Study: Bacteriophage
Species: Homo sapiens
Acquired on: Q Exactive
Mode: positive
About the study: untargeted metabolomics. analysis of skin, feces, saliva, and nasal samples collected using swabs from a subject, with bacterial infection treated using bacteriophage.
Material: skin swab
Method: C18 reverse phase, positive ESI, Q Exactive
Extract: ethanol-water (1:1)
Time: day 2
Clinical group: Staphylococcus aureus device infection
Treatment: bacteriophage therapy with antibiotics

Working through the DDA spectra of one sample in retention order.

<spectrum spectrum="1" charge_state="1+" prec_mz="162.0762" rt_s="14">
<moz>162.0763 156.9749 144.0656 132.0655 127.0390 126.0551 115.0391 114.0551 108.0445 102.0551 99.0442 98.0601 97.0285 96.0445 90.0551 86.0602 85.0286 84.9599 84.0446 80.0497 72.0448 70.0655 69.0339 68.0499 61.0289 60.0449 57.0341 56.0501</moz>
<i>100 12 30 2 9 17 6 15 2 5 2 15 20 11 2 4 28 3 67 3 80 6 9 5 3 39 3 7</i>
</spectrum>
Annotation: Ion formula C6H12NO4+; adduct and structure open. Likely class: Organooxygen compounds. Estimated probability 1.00.
Fragment ions: 56.0501 C3H6N+; 60.0449 C2H6NO+; 68.0499 C4H6N+; 69.0339 C4H5O+; 70.0655 C4H8N+; 72.0448 C3H6NO+; 84.0446 C4H6NO+; 85.0286 C4H5O2+; 86.0602 C4H8NO+; 96.0445 C5H6NO+; 97.0285 C5H5O2+; 98.0601 C5H8NO+; 102.0551 C4H8NO2+; 114.0551 C5H8NO2+; 115.0391 C5H7O3+; 126.0551 C6H8NO2+; 127.0390 C6H7O3+; 144.0656 C6H10NO3+; 162.0763 C6H12NO4+ (precursor)

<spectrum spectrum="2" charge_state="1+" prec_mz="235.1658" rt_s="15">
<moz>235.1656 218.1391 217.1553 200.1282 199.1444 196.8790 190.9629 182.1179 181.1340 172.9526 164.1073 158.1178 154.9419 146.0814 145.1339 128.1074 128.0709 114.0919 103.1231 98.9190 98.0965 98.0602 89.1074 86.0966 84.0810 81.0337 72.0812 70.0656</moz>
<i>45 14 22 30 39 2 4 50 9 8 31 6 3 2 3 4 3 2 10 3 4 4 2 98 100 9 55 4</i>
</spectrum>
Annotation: Ion formula C10H23N2O4+; adduct and structure open. Likely class: Organooxygen compounds. Estimated probability 1.00.
Fragment ions: 70.0656 C4H8N+; 72.0812 C4H10N+; 81.0337 C5H5O+; 84.0810 C5H10N+; 86.0966 C5H12N+; 98.0965 C6H12N+; 103.1231 C5H15N2+; 128.1074 C7H14NO+; 158.1178 C8H16NO2+; 164.1073 C10H14NO+; 181.1340 C10H17N2O+; 182.1179 C10H16NO2+; 199.1444 C10H19N2O2+; 200.1282 C10H18NO3+; 217.1553 C10H21N2O3+; 218.1391 C10H20NO4+; 235.1656 C10H23N2O4+ (precursor)

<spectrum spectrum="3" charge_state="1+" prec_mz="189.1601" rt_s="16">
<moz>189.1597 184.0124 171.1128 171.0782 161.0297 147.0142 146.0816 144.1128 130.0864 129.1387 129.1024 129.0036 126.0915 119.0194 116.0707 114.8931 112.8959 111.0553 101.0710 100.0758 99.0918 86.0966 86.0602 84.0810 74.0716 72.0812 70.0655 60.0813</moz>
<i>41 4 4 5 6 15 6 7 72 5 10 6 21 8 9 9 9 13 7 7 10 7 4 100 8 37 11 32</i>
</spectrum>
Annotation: Ion formula C9H21N2O2+; adduct and structure open. Likely class: Carboxylic acids and derivatives. Estimated probability 1.00.
Fragment ions: 60.0813 C3H10N+; 70.0655 C4H8N+; 72.0812 C4H10N+; 84.0810 C5H10N+; 86.0966 C5H12N+; 99.0918 C5H11N2+; 100.0758 C5H10NO+; 101.0710 C4H9N2O+; 116.0707 C5H10NO2+; 126.0915 C7H12NO+; 129.1024 C6H13N2O+; 129.1387 C7H17N2+; 130.0864 C6H12NO2+; 189.1597 C9H21N2O2+ (precursor)

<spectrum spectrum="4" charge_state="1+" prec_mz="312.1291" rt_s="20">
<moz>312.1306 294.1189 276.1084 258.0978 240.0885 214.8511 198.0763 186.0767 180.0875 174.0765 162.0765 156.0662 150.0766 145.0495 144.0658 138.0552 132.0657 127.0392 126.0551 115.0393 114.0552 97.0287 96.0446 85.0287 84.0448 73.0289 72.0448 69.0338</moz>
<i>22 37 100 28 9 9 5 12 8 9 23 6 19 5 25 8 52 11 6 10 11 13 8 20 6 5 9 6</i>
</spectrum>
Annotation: C11H22NO9+; most likely C11H21NO9 as [M+H]+. No structure assigned. Estimated probability 0.96.
Fragment ions: 69.0338 C4H5O+; 72.0448 C3H6NO+; 73.0289 C3H5O2+; 84.0448 C4H6NO+; 85.0287 C4H5O2+; 96.0446 C5H6NO+; 97.0287 C5H5O2+; 114.0552 C5H8NO2+; 115.0393 C5H7O3+; 126.0551 C6H8NO2+; 127.0392 C6H7O3+; 132.0657 C5H10NO3+; 138.0552 C7H8NO2+; 144.0658 C6H10NO3+; 145.0495 C6H9O4+; 150.0766 C5H12NO4+; 156.0662 C7H10NO3+; 162.0765 C6H12NO4+; 174.0765 C7H12NO4+; 180.0875 C6H14NO5+; 186.0767 C8H12NO4+; 198.0763 C9H12NO4+; 258.0978 C11H16NO6+; 276.1084 C11H18NO7+; 294.1189 C11H20NO8+; 312.1306 C11H22NO9+ (precursor)

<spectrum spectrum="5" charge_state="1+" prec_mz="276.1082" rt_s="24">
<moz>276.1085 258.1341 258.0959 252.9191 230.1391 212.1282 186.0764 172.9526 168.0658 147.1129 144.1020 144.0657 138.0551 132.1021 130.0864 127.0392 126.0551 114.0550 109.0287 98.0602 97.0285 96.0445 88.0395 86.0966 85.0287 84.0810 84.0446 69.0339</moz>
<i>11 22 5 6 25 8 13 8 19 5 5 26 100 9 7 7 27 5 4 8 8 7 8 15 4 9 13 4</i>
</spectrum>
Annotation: Ion formula C11H18NO7+; adduct and structure open. Estimated probability 0.99.
Fragment ions: 84.0446 C4H6NO+; 84.0810 C5H10N+; 85.0287 C4H5O2+; 86.0966 C5H12N+; 88.0395 C3H6NO2+; 96.0445 C5H6NO+; 97.0285 C5H5O2+; 98.0602 C5H8NO+; 114.0550 C5H8NO2+; 126.0551 C6H8NO2+; 127.0392 C6H7O3+; 130.0864 C6H12NO2+; 132.1021 C6H14NO2+; 138.0551 C7H8NO2+; 144.0657 C6H10NO3+; 144.1020 C7H14NO2+; 168.0658 C8H10NO3+; 186.0764 C8H12NO4+; 276.1085 C11H18NO7+ (precursor)

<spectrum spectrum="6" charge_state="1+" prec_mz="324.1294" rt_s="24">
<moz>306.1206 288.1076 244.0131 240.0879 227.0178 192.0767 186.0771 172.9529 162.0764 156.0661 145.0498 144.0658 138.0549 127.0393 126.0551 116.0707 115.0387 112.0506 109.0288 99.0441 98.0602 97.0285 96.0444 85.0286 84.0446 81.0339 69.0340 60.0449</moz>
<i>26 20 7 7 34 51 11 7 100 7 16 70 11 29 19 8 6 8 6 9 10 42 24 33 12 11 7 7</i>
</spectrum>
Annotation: Ion formula C12H22NO9+; adduct and structure open. Estimated probability 1.00.
Fragment ions: 60.0449 C2H6NO+; 69.0340 C4H5O+; 81.0339 C5H5O+; 84.0446 C4H6NO+; 85.0286 C4H5O2+; 96.0444 C5H6NO+; 97.0285 C5H5O2+; 98.0602 C5H8NO+; 99.0441 C5H7O2+; 109.0288 C6H5O2+; 115.0387 C5H7O3+; 116.0707 C5H10NO2+; 126.0551 C6H8NO2+; 127.0393 C6H7O3+; 138.0549 C7H8NO2+; 144.0658 C6H10NO3+; 145.0498 C6H9O4+; 156.0661 C7H10NO3+; 162.0764 C6H12NO4+; 186.0771 C8H12NO4+; 288.1076 C12H18NO7+

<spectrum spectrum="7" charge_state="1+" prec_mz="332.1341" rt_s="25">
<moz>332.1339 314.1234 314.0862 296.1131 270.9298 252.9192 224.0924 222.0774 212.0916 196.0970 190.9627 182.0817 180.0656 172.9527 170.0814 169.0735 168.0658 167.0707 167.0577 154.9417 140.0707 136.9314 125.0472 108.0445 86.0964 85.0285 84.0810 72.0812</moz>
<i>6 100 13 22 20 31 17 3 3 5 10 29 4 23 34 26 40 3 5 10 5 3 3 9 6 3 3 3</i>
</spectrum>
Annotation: C14H22NO8+; most likely C14H21NO8 as [M+H]+. No structure assigned. Estimated probability 0.99.
Fragment ions: 86.0964 C5H12N+; 108.0445 C6H6NO+; 140.0707 C7H10NO2+; 168.0658 C8H10NO3+; 169.0735 C8H11NO3+•; 170.0814 C8H12NO3+; 182.0817 C9H12NO3+; 196.0970 C10H14NO3+; 224.0924 C11H14NO4+; 296.1131 C14H18NO6+; 314.1234 C14H20NO7+; 332.1339 C14H22NO8+ (precursor)

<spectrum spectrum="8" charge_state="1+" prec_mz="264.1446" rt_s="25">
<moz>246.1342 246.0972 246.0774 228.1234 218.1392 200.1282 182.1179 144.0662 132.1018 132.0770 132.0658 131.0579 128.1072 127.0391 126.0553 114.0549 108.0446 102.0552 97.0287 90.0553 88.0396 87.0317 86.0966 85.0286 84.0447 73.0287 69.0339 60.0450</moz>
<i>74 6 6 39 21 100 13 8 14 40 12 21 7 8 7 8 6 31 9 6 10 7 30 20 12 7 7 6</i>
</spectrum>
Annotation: C11H22NO6+; most likely C11H21NO6 as [M+H]+. No structure assigned. Likely class: Carboxylic acids and derivatives. Estimated probability 0.94.
Possible structures for C11H21NO6 [M+H]+ (probability): CC(C)CC(NCC(=O)C(O)C(O)CO)C(=O)O 42%; CC(C)CC(NCC1(O)OCC(O)C1O)C(=O)O (in silico) 6%; CCC(C)C(NCC(=O)C(O)C(O)CO)C(=O)O 4%; other 48%
Fragment ions: 60.0450 C2H6NO+; 69.0339 C4H5O+; 73.0287 C3H5O2+; 84.0447 C4H6NO+; 85.0286 C4H5O2+; 86.0966 C5H12N+; 88.0396 C3H6NO2+; 90.0553 C3H8NO2+; 97.0287 C5H5O2+; 102.0552 C4H8NO2+; 108.0446 C6H6NO+; 114.0549 C5H8NO2+; 126.0553 C6H8NO2+; 127.0391 C6H7O3+; 128.1072 C7H14NO+; 132.0658 C5H10NO3+; 132.1018 C6H14NO2+; 144.0662 C6H10NO3+; 182.1179 C10H16NO2+; 200.1282 C10H18NO3+; 218.1392 C10H20NO4+; 228.1234 C11H18NO4+; 246.1342 C11H20NO5+

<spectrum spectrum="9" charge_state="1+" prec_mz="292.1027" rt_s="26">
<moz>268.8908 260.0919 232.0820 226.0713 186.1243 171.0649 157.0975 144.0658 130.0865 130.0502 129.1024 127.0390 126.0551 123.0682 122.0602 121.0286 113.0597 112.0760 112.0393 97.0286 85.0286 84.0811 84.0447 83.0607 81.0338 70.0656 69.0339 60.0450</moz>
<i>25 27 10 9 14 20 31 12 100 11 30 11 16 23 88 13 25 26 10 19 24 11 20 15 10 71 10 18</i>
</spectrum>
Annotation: Ion formula probably C11H18NO8+. Estimated probability 0.82.
Fragment ions: 60.0450 C2H6NO+; 69.0339 C4H5O+; 70.0656 C4H8N+; 81.0338 C5H5O+; 84.0447 C4H6NO+; 84.0811 C5H10N+; 85.0286 C4H5O2+; 97.0286 C5H5O2+; 112.0393 C5H6NO2+; 112.0760 C6H10NO+; 113.0597 C6H9O2+; 121.0286 C7H5O2+; 122.0602 C7H8NO+; 123.0682 C7H9NO+•; 126.0551 C6H8NO2+; 127.0390 C6H7O3+; 130.0502 C5H8NO3+; 130.0865 C6H12NO2+; 144.0658 C6H10NO3+; 171.0649 C8H11O4+; 226.0713 C10H12NO5+; 232.0820 C9H14NO6+

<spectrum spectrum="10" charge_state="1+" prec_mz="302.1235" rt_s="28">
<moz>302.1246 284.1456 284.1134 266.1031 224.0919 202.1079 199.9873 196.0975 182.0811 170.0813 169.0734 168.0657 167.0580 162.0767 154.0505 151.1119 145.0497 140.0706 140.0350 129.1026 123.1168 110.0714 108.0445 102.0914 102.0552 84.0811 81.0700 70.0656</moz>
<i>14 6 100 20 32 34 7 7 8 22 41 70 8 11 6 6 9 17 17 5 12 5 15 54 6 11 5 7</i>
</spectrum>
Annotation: C13H20NO7+; most likely C13H19NO7 as [M+H]+. No structure assigned. Estimated probability 0.90.
Fragment ions: 70.0656 C4H8N+; 81.0700 C6H9+; 84.0811 C5H10N+; 102.0552 C4H8NO2+; 102.0914 C5H12NO+; 108.0445 C6H6NO+; 123.1168 C9H15+; 140.0350 C6H6NO3+; 140.0706 C7H10NO2+; 145.0497 C6H9O4+; 151.1119 C10H15O+; 154.0505 C7H8NO3+; 162.0767 C6H12NO4+; 168.0657 C8H10NO3+; 169.0734 C8H11NO3+•; 170.0813 C8H12NO3+; 182.0811 C9H12NO3+; 196.0975 C10H14NO3+; 202.1079 C9H16NO4+; 224.0919 C11H14NO4+; 266.1031 C13H16NO5+; 284.1134 C13H18NO6+; 302.1246 C13H20NO7+ (precursor)

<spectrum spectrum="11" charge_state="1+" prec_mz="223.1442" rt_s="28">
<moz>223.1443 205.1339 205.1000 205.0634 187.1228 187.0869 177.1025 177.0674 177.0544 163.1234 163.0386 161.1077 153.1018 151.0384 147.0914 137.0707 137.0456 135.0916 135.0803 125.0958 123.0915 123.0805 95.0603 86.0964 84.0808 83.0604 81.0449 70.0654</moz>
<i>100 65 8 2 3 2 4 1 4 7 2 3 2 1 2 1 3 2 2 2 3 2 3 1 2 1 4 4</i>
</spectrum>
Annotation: Ion formula C12H19N2O2+; adduct and structure open. Estimated probability 0.98.
Fragment ions: 70.0654 C4H8N+; 81.0449 C4H5N2+; 95.0603 C5H7N2+; 123.0915 C7H11N2+; 161.1077 C10H13N2+; 163.1234 C10H15N2+; 177.1025 C10H13N2O+; 187.1228 C12H15N2+; 205.1339 C12H17N2O+; 223.1443 C12H19N2O2+ (precursor)

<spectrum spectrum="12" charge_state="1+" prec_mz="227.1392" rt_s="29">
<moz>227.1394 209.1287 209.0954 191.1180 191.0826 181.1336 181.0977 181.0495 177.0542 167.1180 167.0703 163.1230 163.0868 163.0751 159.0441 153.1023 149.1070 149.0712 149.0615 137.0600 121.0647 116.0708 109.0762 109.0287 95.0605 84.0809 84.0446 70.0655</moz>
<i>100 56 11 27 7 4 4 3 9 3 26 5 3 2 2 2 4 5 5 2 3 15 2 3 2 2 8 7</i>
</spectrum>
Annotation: C11H19N2O3+; most likely C11H18N2O3 as [M+H]+. No structure assigned. Estimated probability 0.82.
Fragment ions: 70.0655 C4H8N+; 84.0446 C4H6NO+; 95.0605 C5H7N2+; 109.0287 C6H5O2+; 116.0708 C5H10NO2+; 121.0647 C8H9O+; 137.0600 C8H9O2+; 149.0712 C8H9N2O+; 149.1070 C9H13N2+; 153.1023 C8H13N2O+; 163.0868 C9H11N2O+; 163.1230 C10H15N2+; 167.0703 C9H11O3+; 167.1180 C9H15N2O+; 181.0977 C9H13N2O2+; 181.1336 C10H17N2O+; 191.1180 C11H15N2O+; 209.1287 C11H17N2O2+; 227.1394 C11H19N2O3+ (precursor)
